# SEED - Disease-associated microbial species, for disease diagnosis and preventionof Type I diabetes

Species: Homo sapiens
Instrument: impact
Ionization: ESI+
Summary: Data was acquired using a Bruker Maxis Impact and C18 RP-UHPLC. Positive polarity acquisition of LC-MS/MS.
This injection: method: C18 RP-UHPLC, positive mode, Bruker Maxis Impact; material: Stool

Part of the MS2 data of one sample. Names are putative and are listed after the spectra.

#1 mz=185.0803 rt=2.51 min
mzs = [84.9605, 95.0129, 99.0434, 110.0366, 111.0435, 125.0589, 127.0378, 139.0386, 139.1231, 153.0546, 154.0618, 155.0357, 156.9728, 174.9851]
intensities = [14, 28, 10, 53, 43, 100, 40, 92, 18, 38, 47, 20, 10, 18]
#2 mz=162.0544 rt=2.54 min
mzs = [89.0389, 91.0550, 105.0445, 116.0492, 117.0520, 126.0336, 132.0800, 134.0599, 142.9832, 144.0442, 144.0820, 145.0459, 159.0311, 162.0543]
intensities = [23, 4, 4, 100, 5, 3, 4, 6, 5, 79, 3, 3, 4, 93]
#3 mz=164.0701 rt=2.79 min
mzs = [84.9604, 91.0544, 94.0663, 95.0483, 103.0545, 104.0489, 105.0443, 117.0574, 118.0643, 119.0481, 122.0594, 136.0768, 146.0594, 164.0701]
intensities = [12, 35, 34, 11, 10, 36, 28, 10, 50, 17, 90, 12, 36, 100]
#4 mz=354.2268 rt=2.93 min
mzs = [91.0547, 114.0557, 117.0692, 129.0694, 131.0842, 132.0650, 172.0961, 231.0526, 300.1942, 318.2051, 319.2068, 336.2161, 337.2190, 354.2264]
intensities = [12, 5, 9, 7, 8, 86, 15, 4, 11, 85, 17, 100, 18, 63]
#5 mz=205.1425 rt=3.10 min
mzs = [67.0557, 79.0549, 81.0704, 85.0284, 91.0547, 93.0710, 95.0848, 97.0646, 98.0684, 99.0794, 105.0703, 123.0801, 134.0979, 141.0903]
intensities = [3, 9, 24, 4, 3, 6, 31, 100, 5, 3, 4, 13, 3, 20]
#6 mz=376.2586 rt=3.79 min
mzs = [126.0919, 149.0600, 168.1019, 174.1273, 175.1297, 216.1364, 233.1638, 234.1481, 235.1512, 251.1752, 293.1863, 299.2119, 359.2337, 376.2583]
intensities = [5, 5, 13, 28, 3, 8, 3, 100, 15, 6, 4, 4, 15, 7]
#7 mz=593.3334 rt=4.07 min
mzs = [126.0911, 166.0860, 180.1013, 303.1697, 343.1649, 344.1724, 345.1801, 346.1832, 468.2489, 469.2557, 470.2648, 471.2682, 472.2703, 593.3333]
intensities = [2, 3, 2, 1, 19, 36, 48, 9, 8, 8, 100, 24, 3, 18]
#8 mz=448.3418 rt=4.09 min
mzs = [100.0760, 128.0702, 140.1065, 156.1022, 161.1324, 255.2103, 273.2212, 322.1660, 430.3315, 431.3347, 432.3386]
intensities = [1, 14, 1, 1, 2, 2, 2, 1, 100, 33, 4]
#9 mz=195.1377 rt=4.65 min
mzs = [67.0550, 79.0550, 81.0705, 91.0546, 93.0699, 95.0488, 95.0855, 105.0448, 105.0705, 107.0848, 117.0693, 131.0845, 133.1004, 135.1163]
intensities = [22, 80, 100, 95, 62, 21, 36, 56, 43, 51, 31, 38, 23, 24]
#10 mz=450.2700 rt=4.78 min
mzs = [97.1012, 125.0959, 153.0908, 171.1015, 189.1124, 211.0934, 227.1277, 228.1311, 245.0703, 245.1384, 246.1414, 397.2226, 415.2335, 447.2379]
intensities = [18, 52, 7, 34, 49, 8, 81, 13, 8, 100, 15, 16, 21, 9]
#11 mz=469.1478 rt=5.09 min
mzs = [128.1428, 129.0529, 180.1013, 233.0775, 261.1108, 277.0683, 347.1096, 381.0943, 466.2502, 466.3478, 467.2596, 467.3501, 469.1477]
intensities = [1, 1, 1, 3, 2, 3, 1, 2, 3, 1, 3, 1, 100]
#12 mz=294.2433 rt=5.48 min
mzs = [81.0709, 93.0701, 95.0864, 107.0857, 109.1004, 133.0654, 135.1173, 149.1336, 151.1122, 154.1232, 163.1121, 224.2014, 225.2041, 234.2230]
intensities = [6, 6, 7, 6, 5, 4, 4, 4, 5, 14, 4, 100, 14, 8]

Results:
1 (185.0803): Ion C9H13O4+, likely [M+H]+ of C9H12O4; structure open. Class: Phenols.
Ranked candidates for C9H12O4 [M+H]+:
  3,4,5-Trimethoxyphenol, COc1cc(O)cc(OC)c1OC 37%
  2,4,5-trimethoxyphenol, COc1cc(OC)c(OC)cc1O 6%
  2,3,5-trimethoxyphenol, COc1cc(O)c(OC)c(OC)c1 6%
  other 51%
Peaks:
  95.0129 = C5H3O2+ (C4H10O2 lost)
  99.0434 = C5H7O2+ (C4H6O2 lost)
  111.0435 = C6H7O2+ (C3H6O2 lost)
  125.0589 = C7H9O2+ (C2H4O2 lost)
  127.0378 = C6H7O3+ (C3H6O lost)
  139.0386 = C7H7O3+ (C2H6O lost)
  153.0546 = C8H9O3+ (CH4O lost)
  155.0357 = C7H7O4+ (C2H6 lost)
2 (162.0544): Ion C9H8NO2+, likely [M+H]+ of C9H7NO2; structure open.
Peaks:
  89.0389 = C7H5+ (C2H3NO2 lost)
  116.0492 = C8H6N+ (CH2O2 lost)
  134.0599 = C8H8NO+ (CO lost)
  144.0442 = C9H6NO+ (H2O lost)
  162.0543 = C9H8NO2+ precursor
3 (164.0701): Ion C9H10NO2+, likely [M+H]+ of C9H9NO2; structure open.
Ranked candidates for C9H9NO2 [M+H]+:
  O=C1CCc2cccc(O)c2N1 25%
  5-hydroxy-3,4-dihydro-2(1h)-quinolinone, O=C1CCc2c(O)cccc2N1 11%
  O=C1CCc2cc(O)ccc2N1 6%
  other 58%
Peaks:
  91.0544 = C7H7+ (C2H3NO2 lost)
  94.0663 = C6H8N+ (C3H2O2 lost)
  95.0483 = C6H7O+ (C3H3NO lost)
  103.0545 = C8H7+ (CH3NO2 lost)
  104.0489 = C7H6N+ (C2H4O2 lost)
  118.0643 = C8H8N+ (CH2O2 lost)
  119.0481 = C8H7O+ (CH3NO lost)
  122.0594 = C7H8NO+ (C2H2O lost)
  136.0768 = C8H10NO+ (CO lost)
  146.0594 = C9H8NO+ (H2O lost)
  164.0701 = C9H10NO2+ precursor
4 (354.2268): Ion C19H32NO5+, likely [M+H]+ of C19H31NO5; structure open. Class: Benzene and substituted derivatives.
Peaks:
  91.0547 = C7H7+
  114.0557 = C5H8NO2+
  117.0692 = C9H9+
  129.0694 = C10H9+
  131.0842 = C10H11+
  132.0650 = C5H10NO3+
  172.0961 = C8H14NO3+ (C11H18O2 lost)
  300.1942 = C19H26NO2+ (3 H2O lost)
  318.2051 = C19H28NO3+ (2 H2O lost)
  336.2161 = C19H30NO4+ (H2O lost)
  354.2264 = C19H32NO5+ precursor
5 (205.1425): Ion C10H21O4+, likely [M+H]+ of C10H20O4; structure open.
Peaks:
  79.0549 = C6H7+ (C4H14O4 lost)
  81.0704 = C6H9+ (C4H12O4 lost)
  93.0710 = C7H9+ (C3H12O4 lost)
  95.0848 = C7H11+ (C3H10O4 lost)
  97.0646 = C6H9O+ (C4H12O3 lost)
  105.0703 = C8H9+ (C2H12O4 lost)
  123.0801 = C8H11O+ (C2H10O3 lost)
  141.0903 = C8H13O2+ (C2H8O2 lost)
6 (376.2586): Ion C21H34N3O3+, likely [M+H]+ of C21H33N3O3; structure open.
Peaks:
  126.0919 = C7H12NO+
  149.0600 = C9H9O2+
  168.1019 = C9H14NO2+
  174.1273 = C12H16N+
  234.1481 = C14H20NO2+ (C7H14N2O lost)
  251.1752 = C14H23N2O2+ (C7H11NO lost)
  293.1863 = C16H25N2O3+ (C5H9N lost)
  359.2337 = C21H31N2O3+ (NH3 lost)
  376.2583 = C21H34N3O3+ precursor
7 (593.3334): Ion C33H45N4O6+, likely [M+H]+ of C33H44N4O6; structure open. Class: Tetrapyrroles and derivatives.
Ranked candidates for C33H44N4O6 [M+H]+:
  Urobilinogen, CCC1=C(C)C(Cc2[nH]c(Cc3[nH]c(CC4NC(=O)C(C)=C4CC)c(C)c3CCC(=O)O)c(CCC(=O)O)c2C)NC1=O 49%
  CCC1=C(C)C(Cc2[nH]c(Cc3[nH]c(CC4NC(=O)C(CC)=C4C)c(C)c3CCC(=O)O)c(CCC(=O)O)c2C)NC1=O 3%
  CCC=C(C)C(Cc1[nH]c(C=C2N=C(CC3NC(=O)C(C)=C3CC)C(C)=C2CCC(=O)O)c(CCC(=O)O)c1C)NC=O 3%
  other 45%
Peaks:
  469.2557 = C28H37O6+ (C5H8N4 lost)
  593.3333 = C33H45N4O6+ precursor
8 (448.3418): The ion is C27H46NO4+. Class: Steroids and steroid derivatives.
Peaks:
  128.0702 = C6H10NO2+
  430.3315 = C27H44NO3+ (H2O lost)
9 (195.1377): The ion is C12H19O2+.
Peaks:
  67.0550 = C5H7+ (C7H12O2 lost)
  79.0550 = C6H7+ (C6H12O2 lost)
  81.0705 = C6H9+ (C6H10O2 lost)
  91.0546 = C7H7+ (C5H12O2 lost)
  93.0699 = C7H9+ (C5H10O2 lost)
  95.0488 = C6H7O+ (C6H12O lost)
  95.0855 = C7H11+ (C5H8O2 lost)
  105.0705 = C8H9+ (C4H10O2 lost)
  107.0848 = C8H11+ (C4H8O2 lost)
  117.0693 = C9H9+ (C3H10O2 lost)
  131.0845 = C10H11+ (C2H8O2 lost)
  133.1004 = C10H13+ (C2H6O2 lost)
  135.1163 = C10H15+ (C2H4O2 lost)
10 (450.2700): Best ion formula, uncertain: C21H40NO9+.
Peaks:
  97.1012 = C7H13+
  125.0959 = C8H13O+
  153.0908 = C9H13O2+
  171.1015 = C9H15O3+
  189.1124 = C9H17O4+
  227.1277 = C12H19O4+
  245.1384 = C12H21O5+
  397.2226 = C21H33O7+ (2 H2O + NH3 lost)
  415.2335 = C21H35O8+ (H2O + NH3 lost)
11 (469.1478): Ion C23H26NaO9+, likely [M+Na]+ of C23H26O9; structure open. Class: Benzene and substituted derivatives.
Ranked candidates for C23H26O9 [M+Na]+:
  O=C(OCCOCCOC(=O)c1ccccc1C(=O)OCCOCCO)c1ccccc1 (in silico) 22%
  other 78%
Peaks:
  233.0775 = C11H14NaO4+
  469.1477 = C23H26NaO9+ precursor
12 (294.2433): The ion is C18H32NO2+.
Peaks:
  81.0709 = C6H9+
  93.0701 = C7H9+
  95.0864 = C7H11+ (C11H21NO2 lost)
  107.0857 = C8H11+ (C10H21NO2 lost)
  109.1004 = C8H13+ (C10H19NO2 lost)
  133.0654 = C9H9O+ (C9H23NO lost)
  151.1122 = C10H15O+ (C8H17NO lost)
  154.1232 = C9H16NO+ (C9H16O lost)
  224.2014 = C14H26NO+ (C4H6O lost)
  234.2230 = C16H28N+ (C2H4O2 lost)
